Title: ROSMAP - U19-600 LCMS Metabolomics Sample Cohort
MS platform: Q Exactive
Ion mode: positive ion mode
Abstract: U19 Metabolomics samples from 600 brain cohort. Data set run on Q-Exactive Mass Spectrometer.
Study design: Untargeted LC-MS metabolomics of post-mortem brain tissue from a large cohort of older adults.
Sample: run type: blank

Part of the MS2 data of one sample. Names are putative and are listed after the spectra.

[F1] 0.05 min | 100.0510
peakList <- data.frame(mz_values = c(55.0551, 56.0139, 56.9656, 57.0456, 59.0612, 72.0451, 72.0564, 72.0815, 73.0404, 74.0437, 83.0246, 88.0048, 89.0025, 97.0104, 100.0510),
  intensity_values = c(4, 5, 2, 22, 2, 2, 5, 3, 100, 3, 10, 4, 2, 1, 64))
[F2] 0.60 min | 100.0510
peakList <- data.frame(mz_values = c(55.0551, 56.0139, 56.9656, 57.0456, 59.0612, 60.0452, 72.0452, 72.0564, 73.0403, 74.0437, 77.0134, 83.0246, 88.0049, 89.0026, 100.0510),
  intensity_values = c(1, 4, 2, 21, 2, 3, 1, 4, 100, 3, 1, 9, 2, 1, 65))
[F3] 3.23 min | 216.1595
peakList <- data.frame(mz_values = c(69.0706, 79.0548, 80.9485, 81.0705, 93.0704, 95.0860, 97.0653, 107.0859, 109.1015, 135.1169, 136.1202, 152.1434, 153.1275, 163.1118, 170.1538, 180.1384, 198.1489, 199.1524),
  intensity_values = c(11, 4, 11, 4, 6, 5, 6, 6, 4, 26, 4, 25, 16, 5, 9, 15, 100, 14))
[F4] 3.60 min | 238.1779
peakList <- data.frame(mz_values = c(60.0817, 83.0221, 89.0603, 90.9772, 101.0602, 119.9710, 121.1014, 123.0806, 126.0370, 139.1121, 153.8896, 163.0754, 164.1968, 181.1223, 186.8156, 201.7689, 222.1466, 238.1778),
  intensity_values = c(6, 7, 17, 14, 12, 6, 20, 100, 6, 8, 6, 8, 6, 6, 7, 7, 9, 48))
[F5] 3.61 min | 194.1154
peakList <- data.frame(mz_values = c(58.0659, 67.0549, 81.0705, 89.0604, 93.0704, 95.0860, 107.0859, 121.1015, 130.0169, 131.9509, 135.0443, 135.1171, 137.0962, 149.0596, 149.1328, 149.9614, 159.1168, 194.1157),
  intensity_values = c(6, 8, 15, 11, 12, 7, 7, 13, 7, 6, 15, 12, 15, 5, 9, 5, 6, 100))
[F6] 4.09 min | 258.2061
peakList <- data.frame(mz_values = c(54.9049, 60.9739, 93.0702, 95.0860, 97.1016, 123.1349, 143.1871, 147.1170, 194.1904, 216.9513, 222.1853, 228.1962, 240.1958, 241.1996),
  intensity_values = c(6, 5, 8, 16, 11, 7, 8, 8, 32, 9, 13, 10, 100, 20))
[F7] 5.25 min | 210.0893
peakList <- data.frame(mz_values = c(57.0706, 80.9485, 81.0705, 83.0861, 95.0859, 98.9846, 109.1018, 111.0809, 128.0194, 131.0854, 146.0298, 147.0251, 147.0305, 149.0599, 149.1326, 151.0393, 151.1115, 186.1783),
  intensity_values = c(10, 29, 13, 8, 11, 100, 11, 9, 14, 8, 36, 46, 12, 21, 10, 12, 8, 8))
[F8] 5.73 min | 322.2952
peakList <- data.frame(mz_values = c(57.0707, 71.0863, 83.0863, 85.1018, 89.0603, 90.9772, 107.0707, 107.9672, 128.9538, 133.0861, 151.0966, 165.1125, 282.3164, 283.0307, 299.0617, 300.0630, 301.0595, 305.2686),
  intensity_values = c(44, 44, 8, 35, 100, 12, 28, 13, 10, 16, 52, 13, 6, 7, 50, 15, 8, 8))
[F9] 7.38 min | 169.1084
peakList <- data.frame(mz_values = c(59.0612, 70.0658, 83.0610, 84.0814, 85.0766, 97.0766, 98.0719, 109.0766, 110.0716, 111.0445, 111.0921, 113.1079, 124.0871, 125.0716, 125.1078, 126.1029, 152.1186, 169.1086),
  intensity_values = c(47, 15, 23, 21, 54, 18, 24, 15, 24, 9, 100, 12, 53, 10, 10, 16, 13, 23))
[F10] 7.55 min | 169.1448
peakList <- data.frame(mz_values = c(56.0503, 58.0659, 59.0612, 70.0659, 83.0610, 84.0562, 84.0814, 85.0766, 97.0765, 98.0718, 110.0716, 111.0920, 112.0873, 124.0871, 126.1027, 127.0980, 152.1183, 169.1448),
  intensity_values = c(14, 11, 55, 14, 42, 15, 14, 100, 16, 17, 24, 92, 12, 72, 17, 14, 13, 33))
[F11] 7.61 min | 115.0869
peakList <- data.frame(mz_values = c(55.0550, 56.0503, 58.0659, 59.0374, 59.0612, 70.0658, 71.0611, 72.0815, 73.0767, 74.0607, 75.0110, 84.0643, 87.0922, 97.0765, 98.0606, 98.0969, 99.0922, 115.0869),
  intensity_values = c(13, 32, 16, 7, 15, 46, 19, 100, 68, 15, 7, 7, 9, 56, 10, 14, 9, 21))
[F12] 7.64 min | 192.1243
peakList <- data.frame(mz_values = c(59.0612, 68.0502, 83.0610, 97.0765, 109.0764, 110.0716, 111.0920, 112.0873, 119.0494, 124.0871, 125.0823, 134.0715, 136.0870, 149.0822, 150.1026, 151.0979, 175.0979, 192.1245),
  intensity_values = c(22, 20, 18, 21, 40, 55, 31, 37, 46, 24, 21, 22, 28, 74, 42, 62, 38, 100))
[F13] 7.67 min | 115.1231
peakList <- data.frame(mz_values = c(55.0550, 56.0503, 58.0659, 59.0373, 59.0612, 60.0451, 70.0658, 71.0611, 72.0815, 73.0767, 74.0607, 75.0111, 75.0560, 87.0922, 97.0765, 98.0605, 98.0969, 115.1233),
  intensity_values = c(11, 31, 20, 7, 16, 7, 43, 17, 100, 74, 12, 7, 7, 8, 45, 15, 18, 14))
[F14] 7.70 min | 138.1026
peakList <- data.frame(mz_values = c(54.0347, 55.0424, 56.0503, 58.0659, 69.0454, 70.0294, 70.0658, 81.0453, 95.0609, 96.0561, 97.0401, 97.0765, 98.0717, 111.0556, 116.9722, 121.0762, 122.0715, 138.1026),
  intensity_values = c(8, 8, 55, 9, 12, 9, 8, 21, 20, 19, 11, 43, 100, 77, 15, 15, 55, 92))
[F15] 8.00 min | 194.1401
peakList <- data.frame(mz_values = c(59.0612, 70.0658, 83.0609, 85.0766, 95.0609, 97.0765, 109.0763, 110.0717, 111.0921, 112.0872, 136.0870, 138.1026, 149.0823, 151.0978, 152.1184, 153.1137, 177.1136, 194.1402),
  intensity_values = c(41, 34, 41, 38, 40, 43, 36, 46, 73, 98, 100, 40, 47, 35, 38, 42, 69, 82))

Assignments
F1 (100.0510): Likely formula C3H5N3O ([M+H]+, ion C3H6N3O+).
Peaks:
- 56.0139 C2H2NO+
- 57.0456 C2H5N2+
- 73.0404 C2H5N2O+
- 83.0246 C3H3N2O+
- 100.0510 C3H6N3O+ precursor
Candidates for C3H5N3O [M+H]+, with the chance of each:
- cyanomethylurea, N#CCNC(N)=O: 0.16
- 5-amino-1H-imidazol-4-ol, Nc1[nH]cnc1O: 0.07
- N=C1OC(=N)C1N (in silico): 0.06
- 4-amino-1,3-dihydroimidazol-2-one, Nc1c[nH]c(=O)[nH]1: 0.05
- 2,5-dihydro-1H-1,3,5-triazin-6-one, O=C1NC=NCN1: 0.05
- none of these: 0.61
F2 (100.0510): Likely formula C3H5N3O ([M+H]+, ion C3H6N3O+).
Peaks:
- 56.0139 C2H2NO+
- 57.0456 C2H5N2+
- 73.0403 C2H5N2O+
- 83.0246 C3H3N2O+
- 100.0510 C3H6N3O+ precursor
Candidates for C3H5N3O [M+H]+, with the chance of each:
- cyanomethylurea, N#CCNC(N)=O: 0.16
- 5-amino-1H-imidazol-4-ol, Nc1[nH]cnc1O: 0.07
- N=C1OC(=N)C1N (in silico): 0.06
- 4-amino-1,3-dihydroimidazol-2-one, Nc1c[nH]c(=O)[nH]1: 0.05
- 2,5-dihydro-1H-1,3,5-triazin-6-one, O=C1NC=NCN1: 0.05
- none of these: 0.61
F3 (216.1595): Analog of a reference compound (CCCC(C)CC(CN)CC(=O)O); mass difference +27.9949, +CO. Ion C11H22NO3+, neutral C11H21NO3. The scaffold is a hypothesis.
Peaks:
- 69.0706 C5H9+
- 79.0548 C6H7+
- 81.0705 C6H9+
- 93.0704 C7H9+
- 95.0860 C7H11+
- 97.0653 C6H9O+
- 107.0859 C8H11+
- 109.1015 C8H13+
- 135.1169 C10H15+
- 152.1434 C10H18N+
- 153.1275 C10H17O+
- 163.1118 C11H15O+
- 170.1538 C10H20NO+
- 180.1384 C11H18NO+
- 198.1489 C11H20NO2+
F4 (238.1779): Ion formula C12H25NNaO2+; adduct and structure open. This ion alone may not settle the call.
Peaks:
- 60.0817 C3H10N+
- 101.0602 C5H9O2+
- 121.1014 C9H13+
- 123.0806 C8H11O+
- 139.1121 C9H15O+
- 222.1466 C11H21NNaO2+
- 238.1778 C12H25NNaO2+ precursor
F5 (194.1154): Ion formula C9H17NNaO2+; adduct and structure open. This ion alone may not settle the call.
Peaks:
- 58.0659 C3H8N+
- 67.0549 C5H7+
- 81.0705 C6H9+
- 93.0704 C7H9+
- 95.0860 C7H11+
- 107.0859 C8H11+
- 121.1015 C9H13+
- 137.0962 C9H13O+
- 194.1157 C9H17NNaO2+ precursor
F6 (258.2061): Likely formula C14H27NO3 ([M+H]+, ion C14H28NO3+).
Peaks:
- 93.0702 C7H9+
- 95.0860 C7H11+
- 97.1016 C7H13+
- 147.1170 C11H15+
- 194.1904 C13H24N+
- 222.1853 C14H24NO+
- 228.1962 C13H26NO2+
- 240.1958 C14H26NO2+
Candidates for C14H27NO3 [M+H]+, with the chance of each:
- CC1NC(CCCCCCCC(=O)O)CCC1O: 0.20
- none of these: 0.80
F7 (210.0893): Ion formula C9H17KNO2+; adduct and structure open. This ion alone may not settle the call.
Peaks:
- 57.0706 C4H9+
- 81.0705 C6H9+
- 83.0861 C6H11+
- 95.0859 C7H11+
- 98.9846 C2H4KO2+
- 109.1018 C8H13+
- 111.0809 C7H11O+
F8 (322.2952): Likely formula C17H36O4 ([M+NH4]+, ion C17H40NO4+). Likely class: Organooxygen compounds.
Peaks:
- 57.0707 C4H9+
- 71.0863 C5H11+
- 83.0863 C6H11+
- 85.1018 C6H13+
- 107.0707 C4H11O3+
- 151.0966 C6H15O4+
- 165.1125 C7H17O4+
- 305.2686 C17H37O4+
Candidates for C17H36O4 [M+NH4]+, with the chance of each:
- 2-[2-(2-undecoxyethoxy)ethoxy]ethanol, CCCCCCCCCCCOCCOCCOCCO: 0.49
- 2-[2-[2-(8-methyldecoxy)ethoxy]ethoxy]ethanol, CCC(C)CCCCCCCOCCOCCOCCO: 0.06
- 2-[2-[2-(9-methyldecoxy)ethoxy]ethoxy]ethanol, CC(C)CCCCCCCCOCCOCCOCCO: 0.05
- none of these: 0.40
F9 (169.1084): Ion formula C7H13N4O+; adduct and structure open.
Peaks:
- 59.0612 C2H7N2+
- 70.0658 C4H8N+
- 83.0610 C4H7N2+
- 84.0814 C5H10N+
- 85.0766 C4H9N2+
- 97.0766 C5H9N2+
- 98.0719 C4H8N3+
- 109.0766 C6H9N2+
- 110.0716 C5H8N3+
- 111.0921 C6H11N2+
- 113.1079 C6H13N2+
- 124.0871 C6H10N3+
- 125.0716 C6H9N2O+
- 126.1029 C6H12N3+
- 169.1086 C7H13N4O+ precursor
F10 (169.1448): Ion formula C8H17N4+; adduct and structure open.
Peaks:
- 56.0503 C3H6N+
- 58.0659 C3H8N+
- 59.0612 C2H7N2+
- 70.0659 C4H8N+
- 83.0610 C4H7N2+
- 84.0562 C3H6N3+
- 84.0814 C5H10N+
- 85.0766 C4H9N2+
- 97.0765 C5H9N2+
- 98.0718 C4H8N3+
- 110.0716 C5H8N3+
- 111.0920 C6H11N2+
- 112.0873 C5H10N3+
- 124.0871 C6H10N3+
- 126.1027 C6H12N3+
- 127.0980 C5H11N4+
- 152.1183 C8H14N3+
- 169.1448 C8H17N4+ precursor
F11 (115.0869): Likely formula C5H10N2O ([M+H]+, ion C5H11N2O+).
Peaks:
- 55.0550 C4H7+
- 56.0503 C3H6N+
- 58.0659 C3H8N+
- 59.0612 C2H7N2+
- 70.0658 C4H8N+
- 71.0611 C3H7N2+
- 72.0815 C4H10N+
- 73.0767 C3H9N2+
- 74.0607 C3H8NO+
- 87.0922 C4H11N2+
- 97.0765 C5H9N2+
- 98.0606 C5H8NO+
- 115.0869 C5H11N2O+ precursor
F12 (192.1243): Tentative composition C9H14N5+.
Peaks:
- 59.0612 C2H7N2+
- 68.0502 C4H6N+
- 83.0610 C4H7N2+
- 97.0765 C5H9N2+
- 109.0764 C6H9N2+
- 110.0716 C5H8N3+
- 111.0920 C6H11N2+
- 112.0873 C5H10N3+
- 124.0871 C6H10N3+
- 125.0823 C5H9N4+
- 134.0715 C7H8N3+
- 136.0870 C7H10N3+
- 149.0822 C7H9N4+
- 150.1026 C8H12N3+
- 151.0979 C7H11N4+
- 175.0979 C9H11N4+
- 192.1245 C9H14N5+ precursor
F13 (115.1231): Likely formula C6H14N2 ([M+H]+, ion C6H15N2+).
Peaks:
- 55.0550 C4H7+
- 56.0503 C3H6N+
- 58.0659 C3H8N+
- 59.0612 C2H7N2+
- 70.0658 C4H8N+
- 71.0611 C3H7N2+
- 72.0815 C4H10N+
- 73.0767 C3H9N2+
- 87.0922 C4H11N2+
- 98.0969 C6H12N+
- 115.1233 C6H15N2+ precursor
F14 (138.1026): Ion formula C7H12N3+; adduct and structure open.
Peaks:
- 54.0347 C3H4N+
- 56.0503 C3H6N+
- 58.0659 C3H8N+
- 69.0454 C3H5N2+
- 70.0658 C4H8N+
- 81.0453 C4H5N2+
- 95.0609 C5H7N2+
- 96.0561 C4H6N3+
- 97.0765 C5H9N2+
- 98.0717 C4H8N3+
- 121.0762 C7H9N2+
- 122.0715 C6H8N3+
- 138.1026 C7H12N3+ precursor
F15 (194.1401): Ion formula C9H16N5+; adduct and structure open.
Peaks:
- 59.0612 C2H7N2+
- 70.0658 C4H8N+
- 83.0609 C4H7N2+
- 85.0766 C4H9N2+
- 95.0609 C5H7N2+
- 97.0765 C5H9N2+
- 109.0763 C6H9N2+
- 110.0717 C5H8N3+
- 111.0921 C6H11N2+
- 112.0872 C5H10N3+
- 136.0870 C7H10N3+
- 138.1026 C7H12N3+
- 149.0823 C7H9N4+
- 151.0978 C7H11N4+
- 152.1184 C8H14N3+
- 153.1137 C7H13N4+
- 194.1402 C9H16N5+ precursor
